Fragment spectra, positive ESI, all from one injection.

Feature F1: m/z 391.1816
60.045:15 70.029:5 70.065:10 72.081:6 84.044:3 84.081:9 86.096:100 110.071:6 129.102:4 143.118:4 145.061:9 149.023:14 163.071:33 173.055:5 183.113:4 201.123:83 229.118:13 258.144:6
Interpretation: Ion C15H27N4O8+, likely [M+H]+ of C15H26N4O8; structure open. Class: Polypeptides. Confidence 0.98. Observed at 2.3 min.
Assigned peaks: 60.045 C2H6NO+ | 70.029 C3H4NO+ | 70.065 C4H8N+ | 72.081 C4H10N+ | 84.081 C5H10N+ | 86.096 C5H12N+ | 110.071 C5H8N3+ | 129.102 C6H13N2O+ | 143.118 C7H15N2O+ | 145.061 C5H9N2O3+ | 149.023 C8H5O3+ | 163.071 C5H11N2O4+ | 173.055 C6H9N2O4+ | 201.123 C9H17N2O3+ loss of C6H10N2O5 | 229.118 C10H17N2O4+ loss of C5H10N2O4 | 258.144 C11H20N3O4+ loss of C4H7NO4

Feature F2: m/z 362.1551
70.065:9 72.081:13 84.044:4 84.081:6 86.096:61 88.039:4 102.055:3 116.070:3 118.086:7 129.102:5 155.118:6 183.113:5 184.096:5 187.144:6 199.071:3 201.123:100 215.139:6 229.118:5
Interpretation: Ion C14H24N3O8+, likely [M+H]+ of C14H23N3O8; structure open. Confidence 0.97. Observed at 2.3 min.
Assigned peaks: 70.065 C4H8N+ | 72.081 C4H10N+ | 84.044 C4H6NO+ | 84.081 C5H10N+ | 86.096 C5H12N+ | 118.086 C5H12NO2+ | 129.102 C6H13N2O+ | 155.118 C8H15N2O+ | 183.113 C9H15N2O2+ loss of C5H9NO6 | 184.096 C9H14NO3+ loss of C5H10N2O5 | 187.144 C9H19N2O2+ loss of C5H5NO6 | 201.123 C9H17N2O3+ loss of C5H7NO5 | 215.139 C10H19N2O3+ loss of C4H5NO5 | 229.118 C10H17N2O4+ loss of C4H7NO4

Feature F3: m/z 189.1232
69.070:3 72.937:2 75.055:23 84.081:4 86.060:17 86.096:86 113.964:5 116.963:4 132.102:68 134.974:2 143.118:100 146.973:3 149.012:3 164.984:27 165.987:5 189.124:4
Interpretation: Ion C8H17N2O3+, likely [M+H]+ of C8H16N2O3; structure open. Class: Carboxylic acids and derivatives. Confidence 0.94. Observed at 2.3 min.
Candidates for C8H16N2O3 [M+H]+, with the chance of each: Gly-Ile, CCC(C)C(NC(=O)CN)C(=O)O, p=15% | Gly-Leu, CC(C)CC(NC(=O)CN)C(=O)O, p=12% | something else, p=73%
Assigned peaks: 75.055 C2H7N2O+ loss of C6H10O2 | 84.081 C5H10N+ loss of C3H7NO3 | 86.060 C4H8NO+ loss of C4H9NO2 | 86.096 C5H12N+ loss of C3H5NO3 | 132.102 C6H14NO2+ loss of C2H3NO | 143.118 C7H15N2O+ loss of CH2O2 | 189.124 C8H17N2O3+ precursor

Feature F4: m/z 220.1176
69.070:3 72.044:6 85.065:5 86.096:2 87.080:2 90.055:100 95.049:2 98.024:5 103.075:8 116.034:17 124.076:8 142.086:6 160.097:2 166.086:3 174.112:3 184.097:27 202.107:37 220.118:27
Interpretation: Neutral formula C9H17NO5 ([M+H]+); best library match pantothenic acid, SMILES CC(C)(CO)C(O)C(=O)NCCC(=O)O. Compound class: Organooxygen compounds. Observed at 2.4 min.
Assigned peaks: 69.070 C5H9+ loss of C4H9NO5 | 72.044 C3H6NO+ loss of C6H12O4 | 85.065 C5H9O+ loss of C4H9NO4 | 86.096 C5H12N+ loss of C4H6O5 | 87.080 C5H11O+ loss of C4H7NO4 | 90.055 C3H8NO2+ loss of C6H10O3 | 95.049 C6H7O+ loss of C3H11NO4 | 98.024 C4H4NO2+ loss of C5H14O3 | 103.075 C5H11O2+ (*C(O)C(C)(C)CO) | 116.034 C4H6NO3+ (*C(=O)NCCC(=O)O) | 124.076 C7H10NO+ loss of C2H8O4 | 142.086 C7H12NO2+ loss of C2H6O3 | 160.097 C7H14NO3+ (*CNC(=O)C(O)C(C)(C)CO) | 166.086 C9H12NO2+ loss of 3 H2O | 174.112 C8H16NO3+ loss of CH2O2 | 184.097 C9H14NO3+ loss of 2 H2O | 202.107 C9H16NO4+ loss of H2O | 220.118 C9H18NO5+ precursor

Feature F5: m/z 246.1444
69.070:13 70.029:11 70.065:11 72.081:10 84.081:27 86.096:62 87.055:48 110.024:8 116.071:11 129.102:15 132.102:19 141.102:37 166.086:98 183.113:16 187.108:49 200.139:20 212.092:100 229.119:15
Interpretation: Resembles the [M+H]+ spectrum of aspartylleucine (CC(C)CC(NC(=O)C(N)CC(=O)O)C(=O)O, m/z 247.1288); the precursor differs by +HN -O. Likely C10H19N3O4, observed as [M+H]+. Reads as O replaced by NH (such as acid to amide). Treat the relationship as a lead only. Observed at 2.4 min.
Assigned peaks: 69.070 C5H9+ loss of C5H11N3O4 | 70.029 C3H4NO+ loss of C7H16N2O3 | 70.065 C4H8N+ loss of C6H12N2O4 | 72.081 C4H10N+ loss of C6H10N2O4 | 84.081 C5H10N+ loss of C5H10N2O4 | 86.096 C5H12N+ loss of C5H8N2O4 | 87.055 C3H7N2O+ loss of C7H13NO3 | 110.024 C5H4NO2+ loss of C5H16N2O2 | 116.071 C5H10NO2+ loss of C5H10N2O2 | 129.102 C6H13N2O+ loss of C4H7NO3 | 132.102 C6H14NO2+ loss of C4H6N2O2 | 141.102 C7H13N2O+ loss of C3H7NO3 | 166.086 C9H12NO2+ loss of CH8N2O2 | 183.113 C9H15N2O2+ loss of CH5NO2 | 187.108 C8H15N2O3+ loss of C2H5NO | 200.139 C9H18N3O2+ loss of CH2O2 | 229.119 C10H17N2O4+ loss of NH3

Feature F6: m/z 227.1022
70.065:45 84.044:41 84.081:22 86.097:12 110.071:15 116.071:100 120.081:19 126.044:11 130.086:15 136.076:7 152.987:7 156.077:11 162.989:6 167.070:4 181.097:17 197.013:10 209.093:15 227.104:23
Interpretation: Level 3: C10H14N2O4 | [M+H]+ | PyroGlu-Pro or isomer | O=C1CCC(C(=O)N2CCCC2C(=O)O)N1. Class: Organic acids and derivatives / Carboxylic acids and derivatives. Observed at 2.4 min.
Assigned peaks: 70.065 C4H8N+ loss of C6H7NO4 | 84.044 C4H6NO+ loss of C6H9NO3 | 84.081 C5H10N+ loss of C5H5NO4 | 86.097 C5H12N+ loss of C5H3NO4 | 116.071 C5H10NO2+ loss of C5H5NO2 | 120.081 C8H10N+ loss of C2H5NO4 | 136.076 C8H10NO+ loss of C2H5NO3 | 167.070 C9H11O3+ loss of CH4N2O | 181.097 C9H13N2O2+ loss of CH2O2 | 209.093 C10H13N2O3+ loss of H2O | 227.104 C10H15N2O4+ precursor

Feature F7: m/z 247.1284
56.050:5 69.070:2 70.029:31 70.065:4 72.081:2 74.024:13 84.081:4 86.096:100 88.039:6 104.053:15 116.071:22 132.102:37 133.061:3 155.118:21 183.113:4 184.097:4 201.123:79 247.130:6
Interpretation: Ion C10H19N2O5+, likely [M+H]+ of C10H18N2O5; structure open. Confidence 0.97. Observed at 2.4 min.
Candidates for C10H18N2O5 [M+H]+, with the chance of each: beta-Aspartylleucine, CC(C)CC(NC(=O)CC(N)C(=O)O)C(=O)O, p=43% | Asp-Ile, CCC(C)C(NC(=O)C(N)CC(=O)O)C(=O)O, p=3% | something else, p=54%
Assigned peaks: 56.050 C3H6N+ loss of C7H13NO5 | 70.029 C3H4NO+ loss of C7H15NO4 | 70.065 C4H8N+ loss of C6H11NO5 | 74.024 C2H4NO2+ loss of C8H15NO3 | 86.096 C5H12N+ loss of C5H7NO5 | 88.039 C3H6NO2+ loss of C7H13NO3 | 116.071 C5H10NO2+ loss of C5H9NO3 | 132.102 C6H14NO2+ loss of C4H5NO3 | 155.118 C8H15N2O+ loss of C2H4O4 | 201.123 C9H17N2O3+ loss of CH2O2 | 247.130 C10H19N2O5+ precursor

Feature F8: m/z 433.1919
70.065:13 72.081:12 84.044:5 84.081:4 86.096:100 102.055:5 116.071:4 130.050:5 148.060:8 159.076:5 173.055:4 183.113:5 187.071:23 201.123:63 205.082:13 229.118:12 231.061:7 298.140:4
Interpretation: Ion C17H29N4O9+, likely [M+H]+ of C17H28N4O9; structure open. Class: Polypeptides. Confidence 0.97. Observed at 2.5 min.
Assigned peaks: 70.065 C4H8N+ | 72.081 C4H10N+ | 84.044 C4H6NO+ | 84.081 C5H10N+ | 86.096 C5H12N+ | 102.055 C4H8NO2+ | 116.071 C5H10NO2+ | 130.050 C5H8NO3+ | 148.060 C5H10NO4+ | 159.076 C6H11N2O3+ | 173.055 C6H9N2O4+ | 183.113 C9H15N2O2+ | 187.071 C7H11N2O4+ | 201.123 C9H17N2O3+ | 205.082 C7H13N2O5+ | 229.118 C10H17N2O4+ | 231.061 C8H11N2O6+ | 298.140 C13H20N3O5+ loss of C4H9NO4

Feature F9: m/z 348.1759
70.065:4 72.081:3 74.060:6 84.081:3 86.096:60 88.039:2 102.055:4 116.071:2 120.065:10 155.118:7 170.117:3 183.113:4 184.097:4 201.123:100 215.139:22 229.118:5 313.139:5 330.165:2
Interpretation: Ion C14H26N3O7+, likely [M+H]+ of C14H25N3O7; structure open. Confidence 0.98. Observed at 2.5 min.
Candidates for C14H25N3O7 [M+H]+, with the chance of each: Asp-Leu-Thr, CC(C)CC(NC(=O)C(N)CC(=O)O)C(=O)NC(C(=O)O)C(C)O, p=20% | Asp-Ile-Thr, CCC(C)C(NC(=O)C(N)CC(=O)O)C(=O)NC(C(=O)O)C(C)O, p=13% | something else, p=67%
Assigned peaks: 74.060 C3H8NO+ | 86.096 C5H12N+ | 102.055 C4H8NO2+ | 120.065 C4H10NO3+ | 155.118 C8H15N2O+ loss of C6H11NO6 | 183.113 C9H15N2O2+ loss of C5H11NO5 | 184.097 C9H14NO3+ loss of C5H12N2O4 | 201.123 C9H17N2O3+ loss of C5H9NO4 | 215.139 C10H19N2O3+ loss of C4H7NO4 | 229.118 C10H17N2O4+ loss of C4H9NO3 | 313.139 C14H21N2O6+ loss of H2O + NH3

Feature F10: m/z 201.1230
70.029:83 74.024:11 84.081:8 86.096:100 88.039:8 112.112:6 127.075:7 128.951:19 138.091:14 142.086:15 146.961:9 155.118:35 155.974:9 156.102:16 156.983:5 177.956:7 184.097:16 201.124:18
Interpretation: The ion is C9H17N2O3+. Class: Carboxylic acids and derivatives. Possibly formed in the source. Confidence 1.00. Observed at 2.5 min.
Assigned peaks: 70.029 C3H4NO+ loss of C6H13NO2 | 74.024 C2H4NO2+ loss of C7H13NO | 84.081 C5H10N+ loss of C4H7NO3 | 86.096 C5H12N+ loss of C4H5NO3 | 88.039 C3H6NO2+ loss of C6H11NO | 112.112 C7H14N+ loss of C2H3NO3 | 127.075 C7H11O2+ loss of C2H6N2O | 138.091 C8H12NO+ loss of CH5NO2 | 142.086 C7H12NO2+ loss of C2H5NO | 155.118 C8H15N2O+ loss of CH2O2 | 156.102 C8H14NO2+ loss of CH3NO | 184.097 C9H14NO3+ loss of NH3 | 201.124 C9H17N2O3+ precursor

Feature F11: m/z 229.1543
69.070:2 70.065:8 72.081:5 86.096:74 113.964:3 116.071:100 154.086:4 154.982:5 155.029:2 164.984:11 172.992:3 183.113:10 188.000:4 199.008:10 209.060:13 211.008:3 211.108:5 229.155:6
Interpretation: Ion C11H21N2O3+, likely [M+H]+ of C11H20N2O3; structure open. Class: Carboxylic acids and derivatives. Confidence 0.98. Observed at 2.5 min.
Candidates for C11H20N2O3 [M+H]+, with the chance of each: Leucylproline, CC(C)CC(N)C(=O)N1CCCC1C(=O)O, p=18% | H-Ile-Pro-OH, CCC(C)C(N)C(=O)N1CCCC1C(=O)O, p=12% | something else, p=70%
Assigned peaks: 70.065 C4H8N+ loss of C7H13NO3 | 72.081 C4H10N+ loss of C7H11NO3 | 86.096 C5H12N+ loss of C6H9NO3 | 116.071 C5H10NO2+ loss of C6H11NO | 183.113 C9H15N2O2+ loss of C2H6O | 229.155 C11H21N2O3+ precursor

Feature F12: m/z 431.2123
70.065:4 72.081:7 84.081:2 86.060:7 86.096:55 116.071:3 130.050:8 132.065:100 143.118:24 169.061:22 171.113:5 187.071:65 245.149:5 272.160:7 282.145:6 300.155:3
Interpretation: Ion C18H31N4O8+, likely [M+H]+ of C18H30N4O8; structure open. Class: Carboxylic acids and derivatives. Confidence 0.96. Observed at 2.6 min.
Assigned peaks: 72.081 C4H10N+ | 86.060 C4H8NO+ | 86.096 C5H12N+ | 130.050 C5H8NO3+ | 132.065 C5H10NO3+ | 143.118 C7H15N2O+ | 169.061 C7H9N2O3+ | 171.113 C8H15N2O2+ | 187.071 C7H11N2O4+ | 245.149 C11H21N2O4+ loss of C7H10N2O4 | 272.160 C12H22N3O4+ loss of C6H9NO4 | 282.145 C13H20N3O4+ loss of C5H11NO4

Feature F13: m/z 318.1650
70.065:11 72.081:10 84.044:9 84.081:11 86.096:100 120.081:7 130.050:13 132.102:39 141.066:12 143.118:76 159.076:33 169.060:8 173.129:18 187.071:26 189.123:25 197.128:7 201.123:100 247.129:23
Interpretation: Ion C13H24N3O6+, likely [M+H]+ of C13H23N3O6; structure open. Confidence 0.98. Observed at 2.6 min.
Assigned peaks: 70.065 C4H8N+ | 72.081 C4H10N+ | 84.044 C4H6NO+ | 84.081 C5H10N+ | 86.096 C5H12N+ | 120.081 C8H10N+ loss of C5H14N2O6 | 130.050 C5H8NO3+ loss of C8H16N2O3 | 132.102 C6H14NO2+ loss of C7H10N2O4 | 141.066 C6H9N2O2+ loss of C7H15NO4 | 143.118 C7H15N2O+ loss of C6H9NO5 | 159.076 C6H11N2O3+ loss of C7H13NO3 | 169.060 C7H9N2O3+ loss of C6H15NO3 | 173.129 C8H17N2O2+ loss of C5H7NO4 | 187.071 C7H11N2O4+ loss of C6H13NO2 | 189.123 C8H17N2O3+ loss of C5H7NO3 | 197.128 C10H17N2O2+ loss of C3H7NO4 | 201.123 C9H17N2O3+ loss of C4H7NO3 | 247.129 C10H19N2O5+ loss of C3H5NO

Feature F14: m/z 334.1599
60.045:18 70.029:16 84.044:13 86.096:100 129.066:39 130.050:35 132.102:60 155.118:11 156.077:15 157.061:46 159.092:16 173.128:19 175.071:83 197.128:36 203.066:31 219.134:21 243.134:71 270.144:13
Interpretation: Ion C13H24N3O7+, likely [M+H]+ of C13H23N3O7; structure open. Class: Polypeptides. Confidence 0.98. Observed at 2.6 min.
Assigned peaks: 60.045 C2H6NO+ | 70.029 C3H4NO+ | 84.044 C4H6NO+ | 86.096 C5H12N+ | 129.066 C5H9N2O2+ | 130.050 C5H8NO3+ | 132.102 C6H14NO2+ | 155.118 C8H15N2O+ loss of C5H9NO6 | 156.077 C6H10N3O2+ loss of C7H14O5 | 157.061 C6H9N2O3+ loss of C7H15NO4 | 159.092 C10H11N2+ loss of C3H13NO7 | 173.128 C8H17N2O2+ loss of C5H7NO5 | 175.071 C6H11N2O4+ loss of C7H13NO3 | 197.128 C10H17N2O2+ loss of C3H7NO5 | 203.066 C7H11N2O5+ loss of C6H13NO2 | 219.134 C9H19N2O4+ loss of C4H5NO3 | 243.134 C11H19N2O4+ loss of C2H5NO3 | 270.144 C12H20N3O4+ loss of CH2O2 + H2O

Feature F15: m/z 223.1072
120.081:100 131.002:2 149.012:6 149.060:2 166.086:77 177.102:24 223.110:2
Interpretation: Level 2: Glycyl-L-phenylalanine | C11H14N2O3 | [M+H]+ | NCC(=O)NC(Cc1ccccc1)C(=O)O. Belongs to Carboxylic acids and derivatives. Observed at 2.6 min.
Assigned peaks: 120.081 C8H10N+ phenylalanine immonium | 149.060 C9H9O2+ (*C(Cc1ccccc1)C(=O)O) | 166.086 C9H12NO2+ (*NC(Cc1ccccc1)C(=O)O) | 177.102 C10H13N2O+ loss of CH2O2 | 223.110 C11H15N2O3+ precursor

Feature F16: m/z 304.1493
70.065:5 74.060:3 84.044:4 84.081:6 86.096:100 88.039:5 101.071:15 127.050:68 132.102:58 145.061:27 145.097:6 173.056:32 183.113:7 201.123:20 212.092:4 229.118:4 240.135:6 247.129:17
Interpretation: Ion C12H22N3O6+, likely [M+H]+ of C12H21N3O6; structure open. Confidence 0.97. Observed at 2.7 min.
Candidates for C12H21N3O6 [M+H]+, with the chance of each: Gly-Asp-Leu, CC(C)CC(NC(=O)C(CC(=O)O)NC(=O)CN)C(=O)O, p=11% | Gly-Asp-Ile, CCC(C)C(NC(=O)C(CC(=O)O)NC(=O)CN)C(=O)O, p=11% | something else, p=78%
Assigned peaks: 70.065 C4H8N+ | 84.081 C5H10N+ | 86.096 C5H12N+ | 88.039 C3H6NO2+ | 101.071 C4H9N2O+ | 127.050 C5H7N2O2+ loss of C7H15NO4 | 132.102 C6H14NO2+ loss of C6H8N2O4 | 145.061 C5H9N2O3+ loss of C7H13NO3 | 145.097 C6H13N2O2+ loss of C6H9NO4 | 173.056 C6H9N2O4+ loss of C6H13NO2 | 183.113 C9H15N2O2+ loss of C3H7NO4 | 201.123 C9H17N2O3+ loss of C3H5NO3 | 212.092 C10H14NO4+ loss of C2H8N2O2 | 229.118 C10H17N2O4+ loss of C2H5NO2 | 240.135 C11H18N3O3+ loss of CH2O2 + H2O | 247.129 C10H19N2O5+ loss of C2H3NO

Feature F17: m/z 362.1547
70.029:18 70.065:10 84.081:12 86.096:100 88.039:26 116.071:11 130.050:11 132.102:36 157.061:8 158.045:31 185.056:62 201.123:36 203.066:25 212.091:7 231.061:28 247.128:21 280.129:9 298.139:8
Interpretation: Ion C14H24N3O8+, likely [M+H]+ of C14H23N3O8; structure open. Confidence 0.97. Observed at 2.7 min.
Candidates for C14H23N3O8 [M+H]+, with the chance of each: Asp-Asp-Ile, CCC(C)C(NC(=O)C(CC(=O)O)NC(=O)C(N)CC(=O)O)C(=O)O, p=12% | Asp-Asp-Leu, CC(C)CC(NC(=O)C(CC(=O)O)NC(=O)C(N)CC(=O)O)C(=O)O, p=11% | something else, p=77%
Assigned peaks: 70.029 C3H4NO+ | 70.065 C4H8N+ | 84.081 C5H10N+ | 86.096 C5H12N+ | 88.039 C3H6NO2+ | 116.071 C5H10NO2+ | 130.050 C5H8NO3+ | 132.102 C6H14NO2+ | 157.061 C6H9N2O3+ | 158.045 C6H8NO4+ | 185.056 C7H9N2O4+ loss of C7H15NO4 | 201.123 C9H17N2O3+ loss of C5H7NO5 | 203.066 C7H11N2O5+ loss of C7H13NO3 | 212.091 C10H14NO4+ loss of C4H10N2O4 | 231.061 C8H11N2O6+ loss of C6H13NO2 | 247.128 C10H19N2O5+ loss of C4H5NO3 | 280.129 C13H18N3O4+ loss of CH6O4 | 298.139 C13H20N3O5+ loss of CH2O2 + H2O

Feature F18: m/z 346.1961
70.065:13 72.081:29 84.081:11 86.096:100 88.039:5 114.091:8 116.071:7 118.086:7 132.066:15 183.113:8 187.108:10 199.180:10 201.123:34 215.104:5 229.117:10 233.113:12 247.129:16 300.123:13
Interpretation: Ion C15H28N3O6+, likely [M+H]+ of C15H27N3O6; structure open. Class: Polypeptides. Confidence 0.94. Observed at 2.8 min.
Candidates for C15H27N3O6 [M+H]+, with the chance of each: Ile-Asp-Val, CCC(C)C(N)C(=O)NC(CC(=O)O)C(=O)NC(C(=O)O)C(C)C, p=48% | Leu-Asp-Val, CC(C)CC(N)C(=O)NC(CC(=O)O)C(=O)NC(C(=O)O)C(C)C, p=17% | something else, p=35%
Assigned peaks: 70.065 C4H8N+ | 72.081 C4H10N+ | 84.081 C5H10N+ | 86.096 C5H12N+ | 88.039 C3H6NO2+ | 114.091 C6H12NO+ | 116.071 C5H10NO2+ | 118.086 C5H12NO2+ | 132.066 C5H10NO3+ | 183.113 C9H15N2O2+ loss of C6H13NO4 | 187.108 C8H15N2O3+ loss of C7H13NO3 | 199.180 C11H23N2O+ loss of C4H5NO5 | 201.123 C9H17N2O3+ loss of C6H11NO3 | 229.117 C10H17N2O4+ loss of C5H11NO2 | 233.113 C9H17N2O5+ loss of C6H11NO | 247.129 C10H19N2O5+ loss of C5H9NO

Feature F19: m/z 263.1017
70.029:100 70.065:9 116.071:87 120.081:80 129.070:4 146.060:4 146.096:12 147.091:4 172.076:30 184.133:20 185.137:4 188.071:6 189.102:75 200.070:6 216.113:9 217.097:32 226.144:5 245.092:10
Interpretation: Ion C13H15N2O4+, likely [M+H]+ of C13H14N2O4; structure open. Class: Carboxylic acids and derivatives. Confidence 0.85. Observed at 2.9 min.
Candidates, with the chance of each: O=C(O)CC1NC(=O)C(Cc2ccccc2)NC1=O as [M+H]+, p=33% | 5-benzyl-1-methyl-3,6-dioxopiperazine-2-carboxylic acid, CN1C(=O)C(Cc2ccccc2)NC(=O)C1C(=O)O as [M+H]+, p=6% | Asp-Phe, NC(CC(=O)O)C(=O)NC(Cc1ccccc1)C(=O)O as [M+H-H2O]+, p=6% | 6-amino-3-benzyl-1,4-oxazocane-2,5,8-trione, NC1CC(=O)OC(=O)C(Cc2ccccc2)NC1=O as [M+H]+, p=5% | something else, p=50%
Assigned peaks: 70.029 C3H4NO+ loss of C10H11NO3 | 70.065 C4H8N+ loss of C9H7NO4 | 116.071 C5H10NO2+ loss of C8H5NO2 | 120.081 C8H10N+ loss of C5H5NO4 | 146.096 C10H12N+ loss of C3H3NO4 | 172.076 C11H10NO+ loss of C2H5NO3 | 188.071 C11H10NO2+ loss of C2H5NO2 | 189.102 C11H13N2O+ loss of C2H2O3 | 200.070 C12H10NO2+ loss of CH5NO2 | 217.097 C12H13N2O2+ loss of CH2O2 | 245.092 C13H13N2O3+ loss of H2O

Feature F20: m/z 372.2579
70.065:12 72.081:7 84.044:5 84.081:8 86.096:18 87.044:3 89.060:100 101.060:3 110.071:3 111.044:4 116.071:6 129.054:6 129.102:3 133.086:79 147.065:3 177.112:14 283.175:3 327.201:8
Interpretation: Ion C16H38NO8+, likely [M+NH4]+ of C16H34O8; structure open. Class: Organooxygen compounds. Confidence 0.91. Observed at 2.9 min.
Candidates for C16H34O8 [M+NH4]+, with the chance of each: COCCOCCOCCOCCOCCOCCOCCOC, p=8% | CC(O)COC(C)COCCOCCOCCOCCOCCO (in silico), p=6% | OCCCOCCOCCOCCOCCOCCOCCCO, p=4% | something else, p=82%
Assigned peaks: 89.060 C4H9O2+ | 129.054 C6H9O3+ | 133.086 C6H13O3+ | 177.112 C8H17O4+ loss of C8H21NO4 | 327.201 C14H31O8+ loss of C2H7N

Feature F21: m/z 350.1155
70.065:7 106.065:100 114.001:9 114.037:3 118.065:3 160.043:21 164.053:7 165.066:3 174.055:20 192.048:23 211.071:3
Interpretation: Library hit: Ampicillin; C16H19N3O4S; [M+H]+; CC1(C)SC2C(N=C(O)C(N)c3ccccc3)C(=O)N2C1C(=O)O. Class: Lactams. Observed at 2.9 min.
Assigned peaks: 70.065 C4H8N+ | 106.065 C7H8N+ (*C(N)c1ccccc1) | 114.001 C4H4NOS+ | 114.037 C5H8NS+ | 118.065 C8H8N+ | 160.043 C6H10NO2S+ loss of C10H10N2O2 | 164.053 C9H10NS+ loss of C7H10N2O4 | 165.066 C8H9N2O2+ loss of C8H11NO2S | 174.055 C10H8NO2+ loss of C6H12N2O2S | 192.048 C10H10NOS+ loss of C6H10N2O3 | 211.071 C9H11N2O4+ loss of C7H9NS

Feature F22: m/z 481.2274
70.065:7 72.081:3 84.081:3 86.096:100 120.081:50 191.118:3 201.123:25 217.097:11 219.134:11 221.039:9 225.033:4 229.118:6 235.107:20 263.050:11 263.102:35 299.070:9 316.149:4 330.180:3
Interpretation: Ion C22H33N4O8+, likely [M+H]+ of C22H32N4O8; structure open. Class: Polypeptides. Confidence 0.98. Observed at 3.0 min.
Candidates for C22H32N4O8 [M+H]+, with the chance of each: CC(C)CC(NC(=O)C(CC(=O)O)NC(=O)C(N)Cc1ccccc1)C(=O)NC(CO)C(=O)O (in silico), p=10% | something else, p=90%
Assigned peaks: 70.065 C4H8N+ | 86.096 C5H12N+ | 120.081 C8H10N+ | 201.123 C9H17N2O3+ | 217.097 C12H13N2O2+ | 219.134 C9H19N2O4+ | 229.118 C10H17N2O4+ | 235.107 C12H15N2O3+ | 263.102 C13H15N2O4+

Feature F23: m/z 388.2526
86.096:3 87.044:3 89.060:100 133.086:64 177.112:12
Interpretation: [M+NH4]+ of C16H34O9: Octaethylene glycol, OCCOCCOCCOCCOCCOCCOCCOCCO. Class: Organooxygen compounds. Confidence 0.91. Observed at 3.0 min.
Candidates for C16H34O9 [M+NH4]+, with the chance of each: Octaethylene glycol, OCCOCCOCCOCCOCCOCCOCCOCCO, p=91% | something else, p=9%
Assigned peaks: 89.060 C4H9O2+ (*CCOCCO) | 133.086 C6H13O3+ (*CCOCCOCCO) | 177.112 C8H17O4+ (*CCOCCOCCOCCO)

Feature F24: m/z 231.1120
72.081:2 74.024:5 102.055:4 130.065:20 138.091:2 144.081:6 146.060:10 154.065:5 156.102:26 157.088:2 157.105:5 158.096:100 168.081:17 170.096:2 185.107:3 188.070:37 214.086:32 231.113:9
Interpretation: [M+H]+ of Tetrahydroharman-3-carboxylic acid (C13H14N2O2); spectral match. c1ccc2[nH]c3c(c2c1)CC(C(=O)O)NC3C. Class: Alkaloids and derivatives / Harmala alkaloids. Observed at 3.1 min.
Assigned peaks: 74.024 C2H4NO2+ loss of C11H11N | 102.055 C4H8NO2+ loss of C9H7N | 130.065 C9H8N+ indolylmethyl (quinolinium) | 144.081 C10H10N+ loss of C3H5NO2 | 146.060 C9H8NO+ loss of C4H7NO | 154.065 C11H8N+ loss of C2H7NO2 | 158.096 C11H12N+ loss of C2H3NO2 | 168.081 C12H10N+ loss of CH5NO2 | 170.096 C12H12N+ loss of CH3NO2 | 185.107 C12H13N2+ loss of CH2O2 | 188.070 C11H10NO2+ loss of C2H5N | 214.086 C13H12NO2+ loss of NH3 | 231.113 C13H15N2O2+ precursor

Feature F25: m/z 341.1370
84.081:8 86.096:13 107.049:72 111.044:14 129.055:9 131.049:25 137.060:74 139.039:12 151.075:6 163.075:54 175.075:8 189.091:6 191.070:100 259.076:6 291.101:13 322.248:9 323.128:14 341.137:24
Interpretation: The ion is best explained as C20H21O5+. Observed at 3.1 min.
Assigned peaks: 107.049 C7H7O+ | 111.044 C6H7O2+ | 129.055 C6H9O3+ | 131.049 C9H7O+ | 137.060 C8H9O2+ | 139.039 C7H7O3+ | 151.075 C9H11O2+ loss of C11H10O3 | 163.075 C10H11O2+ loss of C10H10O3 | 175.075 C11H11O2+ loss of C9H10O3 | 189.091 C12H13O2+ loss of C8H8O3 | 191.070 C11H11O3+ loss of C9H10O2 | 259.076 C18H11O2+ loss of C2H10O3 | 291.101 C19H15O3+ loss of CH6O2 | 323.128 C20H19O4+ loss of H2O | 341.137 C20H21O5+ precursor

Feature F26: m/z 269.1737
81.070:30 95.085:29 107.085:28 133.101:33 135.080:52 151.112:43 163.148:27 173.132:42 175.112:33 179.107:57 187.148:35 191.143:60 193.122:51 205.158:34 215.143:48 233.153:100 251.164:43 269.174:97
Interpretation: Ion C15H25O4+, likely [M+H]+ of C15H24O4; structure open. Confidence 0.89. Observed at 3.1 min.
Candidates for C15H24O4 [M+H]+, with the chance of each: Deoxydihydro-artemisinin, CC1CCC2C(C)C(O)OC3OC4(C)CCC1C32O4, p=10% | CC1CCC2C(C)COC3OC4(C)CCC1C32OO4, p=3% | something else, p=87%
Assigned peaks: 81.070 C6H9+ loss of C9H16O4 | 95.085 C7H11+ loss of C8H14O4 | 107.085 C8H11+ loss of C7H14O4 | 133.101 C10H13+ loss of C5H12O4 | 135.080 C9H11O+ loss of C6H14O3 | 151.112 C10H15O+ loss of C5H10O3 | 163.148 C12H19+ loss of C3H6O4 | 173.132 C13H17+ loss of C2H8O4 | 175.112 C12H15O+ loss of C3H10O3 | 179.107 C11H15O2+ loss of C4H10O2 | 187.148 C14H19+ loss of CH6O4 | 191.143 C13H19O+ loss of C2H6O3 | 193.122 C12H17O2+ loss of C3H8O2 | 205.158 C14H21O+ loss of CH2O2 + H2O | 215.143 C15H19O+ loss of 3 H2O | 233.153 C15H21O2+ loss of 2 H2O | 251.164 C15H23O3+ loss of H2O | 269.174 C15H25O4+ precursor

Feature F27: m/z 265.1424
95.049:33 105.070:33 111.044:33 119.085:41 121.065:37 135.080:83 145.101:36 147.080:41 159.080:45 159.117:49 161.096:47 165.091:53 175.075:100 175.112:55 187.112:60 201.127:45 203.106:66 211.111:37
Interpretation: The ion is C15H21O4+. Confidence 1.00. Observed at 3.2 min.
Assigned peaks: 95.049 C6H7O+ loss of C9H14O3 | 105.070 C8H9+ loss of C7H12O4 | 111.044 C6H7O2+ loss of C9H14O2 | 119.085 C9H11+ loss of C6H10O4 | 121.065 C8H9O+ loss of C7H12O3 | 135.080 C9H11O+ loss of C6H10O3 | 145.101 C11H13+ loss of C4H8O4 | 147.080 C10H11O+ loss of C5H10O3 | 159.080 C11H11O+ loss of C4H10O3 | 159.117 C12H15+ loss of C3H6O4 | 161.096 C11H13O+ loss of C4H8O3 | 165.091 C10H13O2+ loss of C5H8O2 | 175.075 C11H11O2+ loss of C4H10O2 | 175.112 C12H15O+ loss of C3H6O3 | 187.112 C13H15O+ loss of C2H6O3 | 201.127 C14H17O+ loss of CH2O2 + H2O | 203.106 C13H15O2+ loss of C2H6O2 | 211.111 C15H15O+ loss of 3 H2O

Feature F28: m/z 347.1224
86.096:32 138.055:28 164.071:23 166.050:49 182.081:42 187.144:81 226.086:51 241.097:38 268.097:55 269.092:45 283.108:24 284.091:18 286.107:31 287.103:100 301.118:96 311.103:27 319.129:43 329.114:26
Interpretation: No confident match or formula. Observed at 3.2 min.

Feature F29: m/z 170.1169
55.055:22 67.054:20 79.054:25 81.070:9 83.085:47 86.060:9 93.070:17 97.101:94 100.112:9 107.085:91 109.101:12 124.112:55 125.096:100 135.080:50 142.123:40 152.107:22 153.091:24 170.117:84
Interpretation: The ion is C9H16NO2+. Confidence 1.00. Observed at 3.3 min.
Assigned peaks: 55.055 C4H7+ loss of C5H9NO2 | 67.054 C5H7+ loss of C4H9NO2 | 79.054 C6H7+ loss of C3H9NO2 | 81.070 C6H9+ loss of C3H7NO2 | 83.085 C6H11+ loss of C3H5NO2 | 86.060 C4H8NO+ loss of C5H8O | 93.070 C7H9+ loss of C2H7NO2 | 97.101 C7H13+ loss of C2H3NO2 | 100.112 C6H14N+ loss of C3H2O2 | 107.085 C8H11+ loss of CH5NO2 | 109.101 C8H13+ loss of CH3NO2 | 124.112 C8H14N+ loss of CH2O2 | 125.096 C8H13O+ loss of CH3NO | 135.080 C9H11O+ loss of H2O + NH3 | 142.123 C8H16NO+ loss of CO | 152.107 C9H14NO+ loss of H2O | 153.091 C9H13O2+ loss of NH3 | 170.117 C9H16NO2+ precursor

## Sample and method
Organism or sample type: Ursus thibetanus
Acquired on: Q Exactive
Preparation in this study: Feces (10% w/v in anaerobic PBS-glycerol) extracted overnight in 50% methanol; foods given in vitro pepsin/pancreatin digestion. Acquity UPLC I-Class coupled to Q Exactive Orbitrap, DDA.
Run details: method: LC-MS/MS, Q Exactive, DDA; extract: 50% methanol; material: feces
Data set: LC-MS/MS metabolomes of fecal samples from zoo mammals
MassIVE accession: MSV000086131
